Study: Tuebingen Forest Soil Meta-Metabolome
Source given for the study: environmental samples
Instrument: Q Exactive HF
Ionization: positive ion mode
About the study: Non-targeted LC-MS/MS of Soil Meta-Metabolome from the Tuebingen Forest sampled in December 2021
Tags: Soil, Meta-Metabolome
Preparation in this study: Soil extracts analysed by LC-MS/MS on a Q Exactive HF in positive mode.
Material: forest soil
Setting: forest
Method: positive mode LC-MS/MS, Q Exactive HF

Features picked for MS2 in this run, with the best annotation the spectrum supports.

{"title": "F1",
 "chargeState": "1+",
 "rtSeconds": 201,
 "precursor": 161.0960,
 "peaks": {"55.019": [130, "C3H3O+"],"79.055": [206, "C6H7+"],"91.055": [260, "C7H7+"],"93.070": [301, "C7H9+"],"105.034": [264, "C7H5O+"],"105.070": [708, "C8H9+"],"107.086": [336, "C8H11+"],"117.070": [321, "C9H9+"],"119.086": [478, "C9H11+"],"121.065": [205, "C8H9O+"],"121.101": 235,"133.065": [629, "C9H9O+"],"133.101": 287,"135.080": 207,"139.982": 275,"145.065": [533, "C10H9O+"],"145.101": 208,"161.096": [999, "C11H13O+ precursor"]}}
Assignment: Composition C11H13O+; not identified further. Estimated probability 1.00.

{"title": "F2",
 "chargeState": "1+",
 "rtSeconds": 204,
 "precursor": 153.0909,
 "peaks": {"67.055": [295, "C5H7+"],"72.938": 223,"79.055": [233, "C6H7+"],"81.070": [169, "C6H9+"],"93.034": [233, "C6H5O+"],"93.070": [249, "C7H9+"],"95.050": [918, "C6H7O+"],"95.086": [175, "C7H11+"],"97.065": [156, "C6H9O+"],"107.086": [999, "C8H11+"],"109.101": [437, "C8H13+"],"111.044": [302, "C6H7O2+"],"113.964": 291,"125.060": [214, "C7H9O2+"],"125.096": [167, "C8H13O+"],"131.974": 160,"135.080": 271,"153.091": [210, "C9H13O2+ precursor"]}}
Assignment: Composition C9H13O2+; not identified further. Estimated probability 1.00.

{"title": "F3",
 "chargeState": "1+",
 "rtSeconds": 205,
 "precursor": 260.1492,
 "peaks": {"69.071": [221, "C5H9+"],"85.029": [999, "C4H5O2+"],"97.065": [581, "C6H9O+"],"141.091": [362, "C8H13O2+"],"145.101": 167,"157.101": 186,"171.117": 288,"173.096": 166,"175.112": 165,"197.096": 179,"197.117": [329, "C11H17O3+"],"199.111": 180,"203.106": 168,"215.107": 354,"217.122": 368,"225.111": 179,"243.102": 186,"245.118": 175}}
Assignment: Ion C12H22NO5+, likely [M+NH4]+ of C12H18O5; structure open. Likely class: Keto acids and derivatives. Estimated probability 0.99.

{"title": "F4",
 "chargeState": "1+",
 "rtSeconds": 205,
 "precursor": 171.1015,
 "peaks": {"55.055": [999, "C4H7+"],"57.034": [163, "C3H5O+"],"67.055": [151, "C5H7+"],"69.034": [125, "C4H5O+"],"69.070": [150, "C5H9+"],"72.045": 105,"79.055": [174, "C6H7+"],"81.070": [176, "C6H9+"],"83.086": [497, "C6H11+"],"89.071": 98,"97.102": [532, "C7H13+"],"107.086": [178, "C8H11+"],"125.096": [148, "C8H13O+"],"131.086": 222,"143.086": 149,"145.101": 222,"148.977": 133,"156.093": 122}}
Assignment: Composition C9H15O3+; not identified further. Estimated probability 1.00.

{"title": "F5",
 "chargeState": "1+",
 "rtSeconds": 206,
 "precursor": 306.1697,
 "peaks": {"57.071": [98, "C4H9+"],"59.050": [250, "C3H7O+"],"74.097": 999,"93.070": [64, "C7H9+"],"107.086": [87, "C8H11+"],"109.065": [62, "C7H9O+"],"119.086": [60, "C9H11+"],"135.080": 61,"157.101": [64, "C12H13+"],"159.117": 64,"173.096": [62, "C12H13O+"],"175.112": [77, "C12H15O+"],"201.127": [87, "C14H17O+"],"215.143": [60, "C15H19O+"],"217.122": [68, "C14H17O2+"],"243.139": [136, "C16H19O2+"],"261.149": [67, "C16H21O3+"],"289.144": [68, "C17H21O4+"]}}
Assignment: Composition C17H24NO4+; not identified further. Estimated probability 0.98.

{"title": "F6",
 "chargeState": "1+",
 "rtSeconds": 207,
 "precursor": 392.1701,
 "peaks": {"74.097": 435,"137.060": [999, "C8H9O2+"],"138.063": 90,"147.081": 189,"149.096": 95,"175.075": [489, "C11H11O2+"],"187.075": [130, "C12H11O2+"],"189.091": [126, "C12H13O2+"],"199.148": [146, "C15H19+"],"213.127": [92, "C15H17O+"],"227.143": [120, "C16H19O+"],"233.081": [446, "C13H13O4+"],"241.195": [104, "C18H25+"],"251.179": [114, "C19H23+"],"269.190": 223,"287.200": 139,"297.184": 120,"315.195": 223}}
Assignment: Composition C20H26NO7+; not identified further. Estimated probability 1.00.

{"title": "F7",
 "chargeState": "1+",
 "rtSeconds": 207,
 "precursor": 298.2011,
 "peaks": {"67.055": [289, "C5H7+"],"74.097": [805, "C4H12N+"],"81.070": [241, "C6H9+"],"91.055": [353, "C7H7+"],"93.070": [282, "C7H9+"],"94.066": [281, "C6H8N+"],"95.086": [529, "C7H11+"],"99.081": [269, "C6H11O+"],"109.101": [544, "C8H13+"],"119.086": [465, "C9H11+"],"136.112": [617, "C9H14N+"],"137.060": [451, "C8H9O2+"],"182.118": [300, "C10H16NO2+"],"199.112": [325, "C14H15O+"],"200.128": [999, "C10H18NO3+"],"201.130": 201,"211.112": 231,"298.202": [320, "C16H28NO4+ precursor"]}}
Assignment: Composition C16H28NO4+; not identified further. Estimated probability 0.97.

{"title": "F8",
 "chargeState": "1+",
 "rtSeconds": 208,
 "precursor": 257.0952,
 "peaks": {"57.071": [148, "C4H9+"],"74.097": [186, "C4H12N+"],"92.050": 29,"120.045": [136, "C7H6NO+"],"121.029": [47, "C7H5O2+"],"184.006": [999, "C7H6NO3S+"],"185.009": 89,"186.001": 51,"213.127": 24,"240.069": [647, "C11H14NO3S+"],"241.071": 97,"242.063": 33}}
Assignment: Ion C11H17N2O3S+, likely [M+H]+ of C11H16N2O3S; structure open. Likely class: Benzene and substituted derivatives. Estimated probability 0.99.

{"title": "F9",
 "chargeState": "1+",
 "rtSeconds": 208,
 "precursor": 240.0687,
 "peaks": {"57.071": [241, "C4H9+"],"92.050": 25,"95.086": 30,"99.044": 29,"107.086": 33,"119.086": [47, "C9H11+"],"120.045": [106, "C7H6NO+"],"121.029": 40,"121.101": 26,"130.040": 34,"159.117": 41,"171.080": 28,"184.006": [999, "C7H6NO3S+"],"185.009": 84,"186.001": 49,"187.075": 24,"199.112": 25,"240.068": [342, "C11H14NO3S+ precursor"]}}
Assignment: Ion C11H14NO3S+, likely [M+H]+ of C11H13NO3S; structure open. Estimated probability 0.98.

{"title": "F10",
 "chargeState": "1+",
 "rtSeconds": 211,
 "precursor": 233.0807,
 "peaks": {"117.070": [43, "C9H9+"],"129.070": [115, "C10H9+"],"131.086": 40,"145.065": [46, "C10H9O+"],"157.065": [80, "C11H9O+"],"158.072": 34,"160.052": [113, "C10H8O2+•"],"161.096": 33,"173.096": 46,"174.068": [168, "C11H10O2+•"],"175.075": [999, "C11H11O2+"],"175.112": 43,"176.079": 139,"187.075": [319, "C12H11O2+"],"188.079": 52,"189.091": [162, "C12H13O2+"],"215.070": [81, "C13H11O3+"],"233.081": [141, "C13H13O4+ precursor"]}}
Assignment: Composition C13H13O4+; not identified further. Estimated probability 1.00.

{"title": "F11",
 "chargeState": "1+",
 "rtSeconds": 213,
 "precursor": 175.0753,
 "peaks": {"91.055": [223, "C7H7+"],"93.070": [177, "C7H9+"],"105.070": [321, "C8H9+"],"107.086": 149,"115.054": [106, "C9H7+"],"117.070": [131, "C9H9+"],"119.086": [370, "C9H11+"],"121.065": [128, "C8H9O+"],"131.086": 250,"133.101": 315,"147.080": 219,"147.117": 128,"149.096": 130,"157.101": 112,"159.080": 114,"159.117": 129,"160.052": [370, "C10H8O2+•"],"175.075": [999, "C11H11O2+ precursor"]}}
Assignment: Composition C11H11O2+; not identified further. Estimated probability 1.00. May be an in-source fragment of F10.

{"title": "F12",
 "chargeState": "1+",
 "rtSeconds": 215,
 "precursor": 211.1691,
 "peaks": {"71.050": [557, "C4H7O+"],"81.070": [278, "C6H9+"],"83.050": [173, "C5H7O+"],"93.070": [205, "C7H9+"],"95.086": [265, "C7H11+"],"99.044": [194, "C5H7O2+"],"105.070": [376, "C8H9+"],"107.086": [999, "C8H11+"],"109.065": [198, "C7H9O+"],"109.101": [151, "C8H13+"],"119.086": 192,"121.101": 197,"133.101": 193,"135.117": [311, "C10H15+"],"137.096": [212, "C9H13O+"],"165.127": [162, "C11H17O+"],"175.148": [220, "C13H19+"],"193.122": 228}}
Assignment: Composition C13H23O2+; not identified further. Estimated probability 1.00.

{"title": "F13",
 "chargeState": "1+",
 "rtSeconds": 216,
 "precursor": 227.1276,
 "peaks": {"67.055": [313, "C5H7+"],"69.070": [346, "C5H9+"],"79.055": [465, "C6H7+"],"81.070": [451, "C6H9+"],"93.070": [617, "C7H9+"],"95.086": [350, "C7H11+"],"107.086": [320, "C8H11+"],"119.086": [216, "C9H11+"],"121.101": 999,"131.085": 183,"135.117": [500, "C10H15+"],"139.112": [312, "C9H15O+"],"145.101": 327,"163.112": [269, "C11H15O+"],"173.096": [186, "C12H13O+"],"181.122": [216, "C11H17O2+"],"183.117": 189,"201.127": 175}}
Assignment: Ion C12H19O4+, likely [M+H]+ of C12H18O4; structure open. Estimated probability 0.84.
Candidates for C12H18O4 [M+H]+, with the chance of each: 0.11 5-[4-(5-oxooxolan-2-yl)butyl]oxolan-2-one, O=C1CCC(CCCCC2CCC(=O)O2)O1 | 0.89 none of these

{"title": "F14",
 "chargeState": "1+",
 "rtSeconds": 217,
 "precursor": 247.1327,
 "peaks": {"105.070": [599, "C8H9+"],"119.086": [555, "C9H11+"],"131.086": 525,"145.101": 646,"157.101": [501, "C12H13+"],"159.117": 999,"161.096": [583, "C11H13O+"],"175.075": [521, "C11H11O2+"],"185.132": [514, "C14H17+"],"187.112": [540, "C13H15O+"],"189.091": [571, "C12H13O2+"],"189.127": [537, "C13H17O+"],"201.127": [711, "C14H17O+"],"203.107": [515, "C13H15O2+"],"203.143": [693, "C14H19O+"],"231.065": 517,"231.138": 795,"247.132": [730, "C15H19O3+ precursor"]}}
Assignment: Composition C15H19O3+; not identified further. Estimated probability 1.00.

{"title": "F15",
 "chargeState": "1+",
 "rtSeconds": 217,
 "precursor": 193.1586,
 "peaks": {"71.050": [209, "C4H7O+"],"79.055": [181, "C6H7+"],"81.070": [202, "C6H9+"],"93.070": [326, "C7H9+"],"95.086": [218, "C7H11+"],"105.070": [485, "C8H9+"],"107.086": [999, "C8H11+"],"119.086": [278, "C9H11+"],"121.101": 211,"133.101": 393,"135.080": 229,"135.117": [529, "C10H15+"],"137.096": [155, "C9H13O+"],"147.117": [336, "C11H15+"],"149.096": 176,"152.070": 386,"175.148": [211, "C13H19+"],"193.158": [144, "C13H21O+ precursor"]}}
Assignment: Composition C13H21O+; not identified further. Estimated probability 1.00.

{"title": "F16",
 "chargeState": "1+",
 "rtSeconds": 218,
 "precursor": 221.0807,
 "peaks": {"81.070": [105, "C6H9+"],"93.070": [123, "C7H9+"],"105.070": [161, "C8H9+"],"107.086": [163, "C8H11+"],"119.086": [177, "C9H11+"],"121.065": [178, "C8H9O+"],"121.101": 114,"133.101": 164,"147.117": 127,"159.117": 118,"161.096": 109,"163.112": 110,"175.112": 168,"177.091": [119, "C11H13O2+"],"177.127": 130,"206.057": [929, "C11H10O4+•"],"207.061": 113,"221.081": [999, "C12H13O4+ precursor"]}}
Assignment: Composition C12H13O4+; not identified further. Estimated probability 1.00.

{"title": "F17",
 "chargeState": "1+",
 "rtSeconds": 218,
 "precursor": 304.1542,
 "peaks": {"81.070": [101, "C6H9+"],"95.086": [106, "C7H11+"],"98.097": [413, "C6H12N+"],"100.076": [138, "C5H10NO+"],"107.086": [133, "C8H11+"],"145.101": 119,"147.044": [999, "C9H7O2+"],"157.101": [115, "C12H13+"],"158.118": [205, "C8H16NO2+"],"159.080": [101, "C11H11O+"],"159.117": 109,"171.117": [101, "C13H15+"],"173.096": [101, "C12H13O+"],"199.112": [104, "C14H15O+"],"241.122": [109, "C16H17O2+"],"243.138": [132, "C16H19O2+"],"259.133": [130, "C16H19O3+"],"261.148": [110, "C16H21O3+"]}}
Assignment: Composition C17H22NO4+; not identified further. Estimated probability 0.99.

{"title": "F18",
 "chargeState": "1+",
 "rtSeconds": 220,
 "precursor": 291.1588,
 "peaks": {"81.070": [579, "C6H9+"],"93.070": [573, "C7H9+"],"99.044": [537, "C5H7O2+"],"107.086": [629, "C8H11+"],"119.086": [616, "C9H11+"],"135.080": 567,"145.101": 767,"157.101": [621, "C12H13+"],"159.117": 832,"175.112": [637, "C12H15O+"],"187.112": [704, "C13H15O+"],"201.127": [547, "C14H17O+"],"227.143": [813, "C16H19O+"],"229.122": [724, "C15H17O2+"],"229.159": [531, "C16H21O+"],"245.153": [723, "C16H21O2+"],"247.133": [667, "C15H19O3+"],"291.158": [999, "C17H23O4+ precursor"]}}
Assignment: Composition C17H23O4+; not identified further. Estimated probability 0.99.

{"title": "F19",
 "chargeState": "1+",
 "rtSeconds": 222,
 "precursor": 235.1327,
 "peaks": {"81.070": [470, "C6H9+"],"93.070": [541, "C7H9+"],"95.086": [475, "C7H11+"],"105.070": [652, "C8H9+"],"107.086": [662, "C8H11+"],"119.086": [717, "C9H11+"],"121.101": 506,"133.101": 715,"135.081": 474,"145.101": 500,"147.117": [739, "C11H15+"],"149.096": 459,"159.117": 448,"175.112": [999, "C12H15O+"],"189.127": [876, "C13H17O+"],"191.107": [487, "C12H15O2+"],"217.122": [493, "C14H17O2+"],"235.133": [830, "C14H19O3+ precursor"]}}
Assignment: Composition C14H19O3+; not identified further. Estimated probability 1.00.

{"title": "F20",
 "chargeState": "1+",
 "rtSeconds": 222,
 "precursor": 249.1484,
 "peaks": {"105.070": [471, "C8H9+"],"107.086": [496, "C8H11+"],"119.086": [645, "C9H11+"],"133.101": 632,"135.080": 440,"145.101": 575,"159.117": 514,"161.096": [615, "C11H13O+"],"165.091": [642, "C10H13O2+"],"175.075": [601, "C11H11O2+"],"175.112": [671, "C12H15O+"],"189.055": 609,"189.091": [486, "C12H13O2+"],"189.127": [785, "C13H17O+"],"203.143": [908, "C14H19O+"],"205.122": [458, "C13H17O2+"],"231.138": [906, "C15H19O2+"],"249.148": [999, "C15H21O3+ precursor"]}}
Assignment: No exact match. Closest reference: Walleminone, C=C1CC(O)C(O)C(C)C(=O)CC2C1CC2(C)C ([M+H-H2O]+ 235.1693), shifted by +13.9793 (+O -H2). (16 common, 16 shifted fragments) That gives C15H21O3+. The formula is firmer than the structure.

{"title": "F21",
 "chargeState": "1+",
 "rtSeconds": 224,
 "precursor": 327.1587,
 "peaks": {"74.097": 258,"85.065": [78, "C5H9O+"],"105.070": [62, "C8H9+"],"121.065": [65, "C8H9O+"],"131.049": [144, "C9H7O+"],"133.065": [277, "C9H9O+"],"135.080": 103,"137.060": [999, "C8H9O2+"],"138.063": 88,"145.065": [115, "C10H9O+"],"151.039": [155, "C8H7O3+"],"151.075": [130, "C9H11O2+"],"159.080": [105, "C11H11O+"],"163.075": [469, "C10H11O2+"],"175.075": [68, "C11H11O2+"],"185.096": [110, "C13H13O+"],"265.159": [138, "C19H21O+"],"283.169": [66, "C19H23O2+"]}}
Assignment: Composition C20H23O4+; not identified further. Estimated probability 1.00.

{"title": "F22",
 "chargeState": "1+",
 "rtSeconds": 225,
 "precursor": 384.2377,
 "peaks": {"57.071": [91, "C4H9+"],"74.097": 999,"75.100": 47,"95.086": [50, "C7H11+"],"107.049": [121, "C7H7O+"],"107.086": [61, "C8H11+"],"109.101": [63, "C8H13+"],"121.065": [43, "C8H9O+"],"133.065": [62, "C9H9O+"],"135.080": 40,"137.060": [48, "C8H9O2+"],"147.080": 175,"149.096": 44,"151.039": [43, "C8H7O3+"],"159.080": [47, "C11H11O+"],"229.159": 101,"275.164": 132,"315.195": 45}}
Assignment: Composition C20H34NO6+; not identified further. Estimated probability 0.98.

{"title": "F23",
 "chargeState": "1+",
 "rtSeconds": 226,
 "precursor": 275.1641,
 "peaks": {"95.086": [277, "C7H11+"],"97.065": [246, "C6H9O+"],"107.049": [656, "C7H7O+"],"109.102": [392, "C8H13+"],"121.065": [306, "C8H9O+"],"133.065": [372, "C9H9O+"],"145.101": 246,"147.080": 955,"159.081": [391, "C11H11O+"],"159.117": 334,"161.096": [235, "C11H13O+"],"171.117": [282, "C13H15+"],"173.096": [553, "C12H13O+"],"187.112": [239, "C13H15O+"],"213.127": [260, "C15H17O+"],"229.159": [561, "C16H21O+"],"231.138": [393, "C15H19O2+"],"275.164": [999, "C17H23O3+ precursor"]}}
Assignment: Composition C17H23O3+; not identified further. Estimated probability 1.00.
Candidates for C17H22O3 [M+H]+, with the chance of each: 0.33 Podocarpic acid, CC1(C(=O)O)CCCC2(C)c3cc(O)ccc3CCC12 | 0.04 C=C1CCCC2(C)Cc3occ(C)c3C(OC(C)=O)C12 | 0.63 none of these

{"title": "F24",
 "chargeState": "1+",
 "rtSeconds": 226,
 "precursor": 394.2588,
 "peaks": {"60.045": [139, "C2H6NO+"],"74.097": [241, "C4H12N+"],"95.086": [64, "C7H11+"],"109.102": [55, "C8H13+"],"121.101": 64,"131.086": 59,"133.101": 58,"145.101": 61,"147.117": [79, "C11H15+"],"149.096": 330,"171.117": [64, "C13H15+"],"189.127": [58, "C13H17O+"],"253.195": [102, "C19H25+"],"271.205": [215, "C19H27O+"],"272.209": 52,"299.200": [133, "C20H27O2+"],"317.210": 85,"394.259": [999, "C22H36NO5+ precursor"]}}
Assignment: Composition C22H36NO5+; not identified further. Likely class: Prenol lipids. Estimated probability 1.00.

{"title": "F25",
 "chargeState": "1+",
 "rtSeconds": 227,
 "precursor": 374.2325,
 "peaks": {"74.097": [201, "C4H12N+"],"95.086": [122, "C7H11+"],"107.086": [184, "C8H11+"],"121.101": 306,"137.060": [256, "C8H9O2+"],"147.080": 449,"151.039": [425, "C8H7O3+"],"161.096": [127, "C11H13O+"],"175.112": [169, "C12H15O+"],"241.195": [369, "C18H25+"],"251.179": [383, "C19H23+"],"269.190": [732, "C19H25O+"],"270.193": 162,"287.200": 197,"297.184": 230,"315.195": [488, "C20H27O3+"],"316.198": 139,"374.233": [999, "C22H32NO4+ precursor"]}}
Assignment: Composition C22H32NO4+; not identified further. Estimated probability 0.92.

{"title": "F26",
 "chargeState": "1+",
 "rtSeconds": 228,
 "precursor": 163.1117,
 "peaks": {"67.055": [280, "C5H7+"],"79.055": [426, "C6H7+"],"81.070": [303, "C6H9+"],"91.055": [530, "C7H7+"],"93.070": [570, "C7H9+"],"105.070": [500, "C8H9+"],"107.049": [308, "C7H7O+"],"107.086": [560, "C8H11+"],"109.101": [291, "C8H13+"],"119.086": [951, "C9H11+"],"121.101": 441,"131.049": 278,"137.096": [479, "C9H13O+"],"139.982": 296,"145.101": 318,"147.044": 704,"147.080": 307,"163.112": [999, "C11H15O+ precursor"]}}
Assignment: Composition C11H15O+; not identified further. Estimated probability 1.00.

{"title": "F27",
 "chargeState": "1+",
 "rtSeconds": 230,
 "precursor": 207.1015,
 "peaks": {"67.055": [200, "C5H7+"],"81.070": [172, "C6H9+"],"91.055": [239, "C7H7+"],"93.070": [250, "C7H9+"],"95.086": [169, "C7H11+"],"99.044": [204, "C5H7O2+"],"105.070": [280, "C8H9+"],"107.049": [330, "C7H7O+"],"107.086": [198, "C8H11+"],"109.029": [999, "C6H5O2+"],"119.086": [238, "C9H11+"],"121.101": 159,"133.101": 323,"149.096": 211,"161.096": [288, "C11H13O+"],"163.112": [177, "C11H15O+"],"164.107": 352,"189.091": [186, "C12H13O2+"]}}
Assignment: Composition C12H15O3+; not identified further. Estimated probability 1.00.

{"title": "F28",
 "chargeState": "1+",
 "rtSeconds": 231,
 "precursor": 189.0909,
 "peaks": {"67.055": [273, "C5H7+"],"91.055": [389, "C7H7+"],"93.070": [232, "C7H9+"],"105.070": [515, "C8H9+"],"107.049": [346, "C7H7O+"],"107.086": [212, "C8H11+"],"117.070": [228, "C9H9+"],"119.086": [373, "C9H11+"],"131.086": 437,"133.101": 535,"143.086": [439, "C11H11+"],"145.101": 666,"147.080": 251,"161.096": [552, "C11H13O+"],"163.112": 222,"171.080": [342, "C12H11O+"],"173.096": 428,"189.090": [999, "C12H13O2+ precursor"]}}
Assignment: Composition C12H13O2+; not identified further. Estimated probability 1.00. Co-elutes with F27, which gives this ion as a fragment: possibly formed in the source.

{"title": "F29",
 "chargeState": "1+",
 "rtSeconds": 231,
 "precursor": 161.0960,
 "peaks": {"79.055": [169, "C6H7+"],"91.055": [344, "C7H7+"],"93.070": [199, "C7H9+"],"105.070": [624, "C8H9+"],"107.049": [263, "C7H7O+"],"107.086": [256, "C8H11+"],"117.070": [193, "C9H9+"],"119.086": [318, "C9H11+"],"121.065": [134, "C8H9O+"],"121.101": 119,"133.065": [241, "C9H9O+"],"133.101": 334,"135.081": 176,"139.982": 211,"143.086": [156, "C11H11+"],"145.065": [110, "C10H9O+"],"145.101": 125,"161.096": [999, "C11H13O+ precursor"]}}
Assignment: Composition C11H13O+; not identified further. May be an in-source fragment. Estimated probability 0.92. Co-elutes with F27, which gives this ion as a fragment: possibly formed in the source.
